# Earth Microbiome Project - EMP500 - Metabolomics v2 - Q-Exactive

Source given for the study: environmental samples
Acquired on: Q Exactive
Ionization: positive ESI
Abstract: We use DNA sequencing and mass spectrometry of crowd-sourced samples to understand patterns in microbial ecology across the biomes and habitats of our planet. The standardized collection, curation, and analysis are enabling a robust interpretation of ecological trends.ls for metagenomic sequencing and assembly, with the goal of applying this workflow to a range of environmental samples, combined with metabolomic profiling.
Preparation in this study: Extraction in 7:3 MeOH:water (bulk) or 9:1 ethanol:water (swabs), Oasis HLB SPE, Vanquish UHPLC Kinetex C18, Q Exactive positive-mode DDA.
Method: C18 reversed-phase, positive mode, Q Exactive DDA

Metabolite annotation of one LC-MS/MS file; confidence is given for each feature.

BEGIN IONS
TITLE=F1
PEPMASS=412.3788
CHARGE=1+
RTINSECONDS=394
57.070 4 C4H9+
62.061 16 C2H8NO+
81.070 4 C6H9+
83.086 3
84.081 4 C5H10N+
85.065 9 C5H9O+
95.086 3
102.092 18 C5H12NO+
123.117 7 C9H15+
184.073 3
255.232 55 C16H31O2+
272.258 14 C16H34NO2+
312.290 87 C19H38NO2+
412.379 100 C25H50NO3+ precursor
END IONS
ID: Likely formula C25H49NO3 ([M+H]+, ion C25H50NO3+). Class: Fatty Acyls. Estimated probability 0.89.
Ranked candidates for C25H49NO3 [M+H]+: CCCCCCCCCCCCCC(=O)OCCN1C(C)(C)CC(O)CC1(C)C (in silico) (0.18); not listed (0.82)

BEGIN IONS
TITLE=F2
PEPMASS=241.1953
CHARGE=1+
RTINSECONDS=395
69.070 5 C5H9+
117.070 12 C9H9+
129.070 14 C10H9+
131.086 14 C10H11+
143.086 16 C11H11+ (C7H14 lost)
147.117 7 C11H15+ (C7H10 lost)
157.101 13 C12H13+ (C6H12 lost)
159.117 7 C12H15+ (C6H10 lost)
161.133 5 C12H17+ (C6H8 lost)
171.117 25 C13H15+ (C5H10 lost)
173.133 34 C13H17+ (C5H8 lost)
185.133 30 C14H17+ (C4H8 lost)
199.148 29 C15H19+ (C3H6 lost)
241.195 100 C18H25+ precursor
END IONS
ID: Composition C18H25+; not identified further. Estimated probability 0.99.

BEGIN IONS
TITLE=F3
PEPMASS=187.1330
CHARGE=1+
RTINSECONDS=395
55.055 4 C4H7+
59.050 4 C3H7O+
67.055 65 C5H7+
71.050 3
81.070 7 C6H9+
83.086 6 C6H11+
91.054 4
95.086 7 C7H11+ (C3H8O3 lost)
109.101 100 C8H13+ (C2H6O3 lost)
119.086 8 C9H11+ (CH8O3 lost)
137.096 5 C9H13O+ (CH6O2 lost)
145.101 9
155.107 6 C9H15O2+ (CH4O lost)
173.117 18 C9H17O3+ (CH2 lost)
END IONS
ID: Likely formula C10H18O3 ([M+H]+, ion C10H19O3+). Estimated probability 0.99.
Ranked candidates for C10H18O3 [M+H]+: Methyl 9-oxononanoate, COC(=O)CCCCCCCC=O (0.18); not listed (0.82)

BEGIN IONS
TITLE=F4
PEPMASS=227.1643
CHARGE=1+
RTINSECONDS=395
67.055 66 C5H7+
69.070 18 C5H9+
79.055 25 C6H7+
81.070 100 C6H9+
83.086 19 C6H11+
93.070 75 C7H9+
95.086 31 C7H11+
107.086 38 C8H11+
121.101 24
135.117 28 C10H15+ (C3H8O3 lost)
149.133 83 C11H17+ (C2H6O3 lost)
159.117 35 C12H15+ (CH8O3 lost)
177.127 17 C12H17O+ (CH6O2 lost)
195.138 22 C12H19O2+ (CH4O lost)
END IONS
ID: Likely formula C13H22O3 ([M+H]+, ion C13H23O3+). Class: Fatty Acyls. Estimated probability 0.78.

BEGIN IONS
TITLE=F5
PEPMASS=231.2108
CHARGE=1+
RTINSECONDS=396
81.070 20 C6H9+
91.054 19 C7H7+
93.070 29 C7H9+
95.086 20 C7H11+
105.070 18 C8H9+
119.086 21 C9H11+
121.101 16
133.101 29
135.117 17 C10H15+ (C7H12 lost)
147.117 30 C11H15+ (C6H12 lost)
149.133 20 C11H17+ (C6H10 lost)
161.133 30 C12H17+ (C5H10 lost)
175.148 18 C13H19+ (C4H8 lost)
231.211 100 C17H27+ precursor
END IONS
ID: Composition C17H27+; not identified further. Estimated probability 1.00.

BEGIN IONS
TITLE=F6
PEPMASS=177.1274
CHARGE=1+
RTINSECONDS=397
67.055 6 C5H7+
79.054 9 C6H7+ (C6H10O lost)
81.070 14 C6H9+ (C6H8O lost)
91.054 7 C7H7+ (C5H10O lost)
93.070 21 C7H9+ (C5H8O lost)
107.086 10 C8H11+ (C4H6O lost)
117.070 9 C9H9+ (C3H8O lost)
121.101 10
131.086 9 C10H11+ (C2H6O lost)
133.101 15
135.117 6 C10H15+ (C2H2O lost)
149.133 10 C11H17+ (CO lost)
159.117 26 C12H15+ (H2O lost)
177.128 100 C12H17O+ precursor
END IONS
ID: Composition C12H17O+; not identified further. Estimated probability 1.00.

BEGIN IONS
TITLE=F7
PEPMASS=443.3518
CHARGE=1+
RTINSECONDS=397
57.070 8 C4H9+
69.070 28 C5H9+
81.070 37 C6H9+
83.086 9 C6H11+
93.070 6 C7H9+
95.086 30 C7H11+
97.101 6 C7H13+
109.101 9 C8H13+
135.117 9 C10H15+
137.133 100 C10H17+
155.143 18 C10H19O+
165.091 12 C10H13O2+
271.206 14 C19H27O+
407.334 5
END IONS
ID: Composition C29H47O3+; not identified further. Class: Steroids and steroid derivatives. Estimated probability 1.00.

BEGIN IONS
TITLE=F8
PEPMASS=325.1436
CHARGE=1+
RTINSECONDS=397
137.060 7 C8H9O2+
149.060 27 C9H9O2+
151.039 65 C8H7O3+
158.073 6
173.096 34 C12H13O+
201.091 6 C13H13O2+
250.099 4
265.122 11 C18H17O2+ (C2H4O2 lost)
268.110 5
282.125 5
293.117 30 C19H17O3+ (CH4O lost)
297.149 92 C19H21O3+ (CO lost)
310.120 11 C19H18O4+•
325.144 100 C20H21O4+ precursor
END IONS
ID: Composition C20H21O4+; not identified further. Estimated probability 1.00.

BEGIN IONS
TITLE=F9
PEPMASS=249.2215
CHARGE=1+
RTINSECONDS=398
55.055 18 C4H7+
67.055 37 C5H7+
69.070 40 C5H9+
79.054 19 C6H7+
81.034 44 C5H5O+
81.070 47 C6H9+
93.070 22 C7H9+
95.049 35 C6H7O+
95.086 30 C7H11+
107.086 19 C8H11+
109.101 19 C8H13+
133.101 19
151.112 50 C10H15O+ (C7H14 lost)
249.222 100 C17H29O+ precursor
END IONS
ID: Composition C17H29O+; not identified further. Estimated probability 1.00.

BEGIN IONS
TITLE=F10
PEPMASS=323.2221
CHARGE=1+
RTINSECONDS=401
71.086 42 C5H11+
83.086 39 C6H11+
95.086 30 C7H11+
99.081 54 C6H11O+
107.086 24 C8H11+
137.096 21 C9H13O+
151.112 44 C10H15O+
175.112 26 C12H15O+
179.107 43 C11H15O2+
193.122 48 C12H17O2+
245.190 70 C17H25O+ (C2H6O3 lost)
273.185 66 C18H25O2+ (CH6O2 lost)
291.196 100 C18H27O3+ (CH4O lost)
323.222 34 C19H31O4+ precursor
END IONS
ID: Composition C19H31O4+; not identified further. Estimated probability 1.00.

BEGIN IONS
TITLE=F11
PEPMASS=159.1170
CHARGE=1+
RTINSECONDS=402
67.055 3 C5H7+ (C7H8 lost)
79.055 3 C6H7+ (C6H8 lost)
81.070 4 C6H9+ (C6H6 lost)
91.054 8 C7H7+ (C5H8 lost)
93.070 2 C7H9+ (C5H6 lost)
105.070 8 C8H9+ (C4H6 lost)
117.070 32 C9H9+ (C3H6 lost)
119.085 1
129.070 1
130.078 1
131.086 39 C10H11+ (C2H4 lost)
144.094 3
157.102 2
159.117 100 C12H15+ precursor
END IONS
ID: Composition C12H15+; not identified further. Estimated probability 1.00.

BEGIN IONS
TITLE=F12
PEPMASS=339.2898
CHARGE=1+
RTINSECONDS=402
55.055 30 C4H7+
57.034 27 C3H5O+
57.070 25 C4H9+
67.055 25 C5H7+
69.070 62 C5H9+
81.070 41 C6H9+
83.086 56 C6H11+
93.070 19 C7H9+
95.086 45 C7H11+
97.101 36 C7H13+
109.101 22 C8H13+
121.101 25
135.117 20 C10H15+
339.290 100 C21H39O3+ precursor
END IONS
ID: Composition C21H39O3+; not identified further. Class: Glycerolipids. Estimated probability 1.00.

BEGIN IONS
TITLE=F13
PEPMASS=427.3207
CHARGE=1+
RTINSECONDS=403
57.070 24 C4H9+
69.070 47 C5H9+
81.070 34 C6H9+
83.086 30 C6H11+
93.070 24 C7H9+
95.086 48 C7H11+
105.070 25 C8H9+
107.086 26 C8H11+
109.101 32 C8H13+
123.117 26 C9H15+
133.101 23
173.096 24 C12H13O+
409.306 39
427.322 100 C28H43O3+ precursor
END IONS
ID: Composition C28H43O3+; not identified further. Estimated probability 0.98.

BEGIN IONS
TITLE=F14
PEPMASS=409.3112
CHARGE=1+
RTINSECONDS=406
57.070 21 C4H9+
69.070 100 C5H9+
81.070 18 C6H9+
83.086 28 C6H11+
95.086 20 C7H11+
107.086 19 C8H11+
109.101 14 C8H13+
131.086 19 C10H11+
145.101 25 C11H13+
173.096 15 C12H13O+
267.175 15 C19H23O+
381.316 33 C27H41O+ (CO lost)
391.299 24 C28H39O+ (H2O lost)
409.308 64 C28H41O2+ precursor
END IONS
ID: Composition C28H41O2+; not identified further. Estimated probability 0.92.

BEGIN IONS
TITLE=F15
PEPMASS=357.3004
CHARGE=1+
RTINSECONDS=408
67.055 37 C5H7+
69.070 53 C5H9+
81.070 75 C6H9+
83.086 51 C6H11+
95.086 74 C7H11+
97.101 52 C7H13+
107.086 40 C8H11+
109.101 51 C8H13+
121.101 100
135.117 88 C10H15+
149.133 39 C11H17+
247.242 78 C18H31+
265.253 65 C18H33O+ (C3H8O3 lost)
339.290 43 C21H39O3+ (H2O lost)
END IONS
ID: [M+H]+ of MG 18:1, C21H40O4. Estimated probability 0.97.

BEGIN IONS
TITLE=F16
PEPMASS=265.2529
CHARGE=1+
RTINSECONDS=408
67.055 35 C5H7+
69.070 59 C5H9+
81.070 59 C6H9+
83.086 57 C6H11+
93.070 29 C7H9+
95.086 70 C7H11+
97.101 43 C7H13+
107.086 30 C8H11+
109.101 38 C8H13+
121.101 70
135.117 63 C10H15+
149.133 29 C11H17+
247.242 47 C18H31+ (H2O lost)
265.253 100 C18H33O+ precursor
END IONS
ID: Composition C18H33O+; not identified further. Class: Fatty Acyls. Estimated probability 1.00.

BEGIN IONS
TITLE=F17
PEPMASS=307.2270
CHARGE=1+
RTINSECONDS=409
67.055 12 C5H7+
79.054 10 C6H7+
81.070 21 C6H9+
93.070 15 C7H9+
95.049 16 C6H7O+
95.086 18 C7H11+
107.086 18 C8H11+
109.101 12 C8H13+
139.075 9
149.096 11 C10H13O+
151.112 13 C10H15O+
163.112 10 C11H15O+
275.201 22 C18H27O2+ (CH4O lost)
307.226 100 C19H31O3+ precursor
END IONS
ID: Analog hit: FA 18:3;O2 | [M+H-H2O]+ | delta +14.0157 | +CH2. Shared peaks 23, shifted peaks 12. Ion formula C19H31O3+. Likely change: one more CH2 (methylated form or homolog). The scaffold is a hypothesis.

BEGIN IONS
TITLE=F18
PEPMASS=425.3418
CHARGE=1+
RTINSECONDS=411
57.070 25 C4H9+
69.070 100 C5H9+
81.070 53 C6H9+
83.086 43 C6H11+
95.086 48 C7H11+
107.086 29 C8H11+
109.101 39 C8H13+
121.101 28
133.101 31
145.101 24 C11H13+
147.117 21 C11H15+
191.107 25 C12H15O2+
287.200 37 C19H27O2+
425.344 46 C29H45O2+ precursor
END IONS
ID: Composition C29H45O2+; not identified further. Estimated probability 1.00.

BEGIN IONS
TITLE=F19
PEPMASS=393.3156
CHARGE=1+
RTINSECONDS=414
57.070 14 C4H9+
69.070 68 C5H9+
81.070 13 C6H9+
83.086 26 C6H11+
95.086 16 C7H11+
109.101 14 C8H13+
157.101 19 C12H13+
175.112 16 C12H15O+
249.164 20 C19H21+
251.180 15 C19H23+
267.175 19 C19H23O+
291.211 14 C22H27+
375.305 31 C28H39+ (H2O lost)
393.315 100 C28H41O+ precursor
END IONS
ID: Composition C28H41O+; not identified further. Estimated probability 0.97.

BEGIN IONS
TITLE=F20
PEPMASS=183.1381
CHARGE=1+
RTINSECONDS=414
55.055 14 C4H7+
57.070 19 C4H9+
67.055 10 C5H7+
68.998 11 C3HO2+
69.070 10 C5H9+
71.013 69 C3H3O2+
81.034 5 C5H5O+
81.070 18 C6H9+
95.086 13 C7H11+ (C4H8O2 lost)
97.101 5 C7H13+ (C4H6O2 lost)
99.044 16 C5H7O2+ (C6H12 lost)
113.060 28 C6H9O2+ (C5H10 lost)
127.075 11 C7H11O2+ (C4H8 lost)
183.138 100 C11H19O2+ precursor
END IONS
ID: Composition C11H19O2+; not identified further. Estimated probability 1.00.

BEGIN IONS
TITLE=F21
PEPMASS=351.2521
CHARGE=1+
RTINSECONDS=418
67.055 6 C5H7+
81.070 10 C6H9+
93.070 5 C7H9+
95.086 8 C7H11+
107.085 8 C8H11+
109.101 7 C8H13+
111.044 8 C6H7O2+
119.086 6 C9H11+
135.117 6 C10H15+
277.217 11 C18H29O2+ (C3H6O2 lost)
291.232 9 C19H31O2+ (C2H4O2 lost)
319.227 53 C20H31O3+ (CH4O lost)
323.258 7 C20H35O3+ (CO lost)
351.251 100 C21H35O4+ precursor
END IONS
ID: Composition C21H35O4+; not identified further. Estimated probability 1.00.

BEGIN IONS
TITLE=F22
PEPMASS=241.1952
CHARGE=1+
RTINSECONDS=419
117.070 13 C9H9+
129.070 8 C10H9+
131.086 19 C10H11+
133.101 6
143.086 13 C11H11+ (C7H14 lost)
145.101 11 C11H13+ (C7H12 lost)
147.117 7 C11H15+ (C7H10 lost)
157.101 10 C12H13+ (C6H12 lost)
159.117 31 C12H15+ (C6H10 lost)
171.117 20 C13H15+ (C5H10 lost)
173.133 28 C13H17+ (C5H8 lost)
185.133 27 C14H17+ (C4H8 lost)
199.148 27 C15H19+ (C3H6 lost)
241.195 100 C18H25+ precursor
END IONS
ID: Composition C18H25+; not identified further. Estimated probability 0.99.

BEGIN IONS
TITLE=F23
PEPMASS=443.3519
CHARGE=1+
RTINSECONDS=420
55.054 38 C4H7+
59.049 37 C3H7O+
69.070 58 C5H9+
81.070 27 C6H9+
83.086 65 C6H11+
95.086 19 C7H11+
97.101 56 C7H13+
109.101 23 C8H13+
133.101 43
285.185 100 C19H25O2+
287.201 65 C19H27O2+
315.232 25 C21H31O2+
425.344 28
443.354 39 C29H47O3+ precursor
END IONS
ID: Composition C29H47O3+; not identified further. Class: Steroids and steroid derivatives. Estimated probability 1.00.

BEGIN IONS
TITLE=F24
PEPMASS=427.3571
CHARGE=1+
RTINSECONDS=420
57.070 18 C4H9+
69.070 41 C5H9+
71.086 15 C5H11+
81.070 29 C6H9+
83.086 19 C6H11+
95.086 28 C7H11+
107.086 27 C8H11+
109.101 22 C8H13+
121.101 14
173.096 24 C12H13O+
175.112 26 C12H15O+
191.107 46 C12H15O2+
409.351 21
427.359 100 C29H47O2+ precursor
END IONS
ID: Composition C29H47O2+; not identified further. Class: Steroids and steroid derivatives. Estimated probability 0.98.
Ranked candidates for C29H46O2 [M+H]+: CCC(CCC(C)C1CCC2(C)C1CCC1C2CC(=O)C2=CC(=O)CCC21C)C(C)C (0.07); CCC(CCC(C)C1CCC2C3=CC(=O)C4CC(=O)CCC4(C)C3CCC21C)C(C)C (in silico) (0.06); not listed (0.87)

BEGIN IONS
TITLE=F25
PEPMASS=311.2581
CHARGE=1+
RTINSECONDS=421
67.055 41 C5H7+
69.070 22 C5H9+
81.070 100 C6H9+
83.086 23 C6H11+
95.086 91 C7H11+
97.101 22 C7H13+
99.080 24 C6H11O+
107.086 21 C8H11+
109.101 54 C8H13+
121.101 26
123.117 25 C9H15+
261.222 20 C18H29O+ (CH6O2 lost)
279.232 39 C18H31O2+ (CH4O lost)
293.211 30
END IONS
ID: Composition C19H35O3+; not identified further. Estimated probability 1.00.

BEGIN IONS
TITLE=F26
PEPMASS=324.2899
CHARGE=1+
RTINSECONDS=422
55.055 3
62.061 100 C2H8NO+
67.055 8 C5H7+
69.070 5 C5H9+
71.086 5 C5H11+
81.070 11 C6H9+
83.086 4
93.070 4
95.086 10 C7H11+
97.101 4
109.101 6 C8H13+
292.219 3
307.263 4
324.291 14 C20H38NO2+ precursor
END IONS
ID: [M+H]+ of NAE 18:2, C20H37NO2. Estimated probability 0.93.

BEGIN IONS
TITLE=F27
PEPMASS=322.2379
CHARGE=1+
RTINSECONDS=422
71.086 49 C5H11+
79.055 11 C6H7+
97.101 32 C7H13+
99.081 39 C6H11O+
107.086 26 C8H11+
125.096 51 C8H13O+
135.080 17 C9H11O+
138.128 13 C9H16N+
153.091 15 C9H13O2+
164.107 70 C10H14NO+
192.138 100 C12H18NO+
203.128 32
290.212 88 C18H28NO2+ (CH4O lost)
322.238 41 C19H32NO3+ precursor
END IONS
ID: Likely formula C19H31NO3 ([M+H]+, ion C19H32NO3+). Class: Organooxygen compounds. Estimated probability 0.99.

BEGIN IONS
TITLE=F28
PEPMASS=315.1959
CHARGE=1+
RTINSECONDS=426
57.070 30 C4H9+
91.054 58 C7H7+
111.044 33 C6H7O2+
125.023 44 C6H5O3+
135.080 29 C9H11O+
139.039 52 C7H7O3+
139.075 33 C8H11O2+
151.075 27 C9H11O2+
153.055 41 C8H9O3+
163.075 55 C10H11O2+
167.070 55 C9H11O3+
191.143 28 C13H19O+
219.138 43 C14H19O2+ (C6H8O lost)
315.196 100 C20H27O3+ precursor
END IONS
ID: Composition C20H27O3+; not identified further. Estimated probability 1.00.

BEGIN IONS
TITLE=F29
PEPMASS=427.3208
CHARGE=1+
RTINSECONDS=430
57.070 22 C4H9+
69.070 100 C5H9+
81.070 33 C6H9+
83.086 36 C6H11+
95.086 30 C7H11+
105.070 21 C8H9+
107.086 25 C8H11+
109.101 21 C8H13+
121.101 19
133.101 24
145.101 23 C11H13+
159.117 23 C12H15+
409.307 25
427.320 63 C28H43O3+ precursor
END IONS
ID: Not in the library, but it fragments like Ergosterol peroxide (CC(C)C(C)C=CC(C)C1CCC2C1(C)CCC1C23C=CC2(CC(O)CCC12C)OO3) offset by -2.0157 = -H2. 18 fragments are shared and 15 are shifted. Likely C28H42O3, observed as [M+H]+. Most simply two fewer hydrogens (one more ring or double bond), position undetermined. Treat the relationship as a lead only.

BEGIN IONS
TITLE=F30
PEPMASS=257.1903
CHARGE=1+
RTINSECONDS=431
57.034 14 C3H5O+
117.070 12 C9H9+
131.086 21 C10H11+
145.101 46 C11H13+
157.101 16 C12H13+
159.117 38 C12H15+ (C6H10O lost)
169.101 11 C13H13+ (C5H12O lost)
171.117 13 C13H15+ (C5H10O lost)
173.133 13 C13H17+ (C5H8O lost)
185.133 36 C14H17+ (C4H8O lost)
201.164 14 C15H21+ (C3H4O lost)
229.061 32
239.180 26 C18H23+ (H2O lost)
257.190 100 C18H25O+ precursor
END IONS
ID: Composition C18H25O+; not identified further. Estimated probability 1.00.
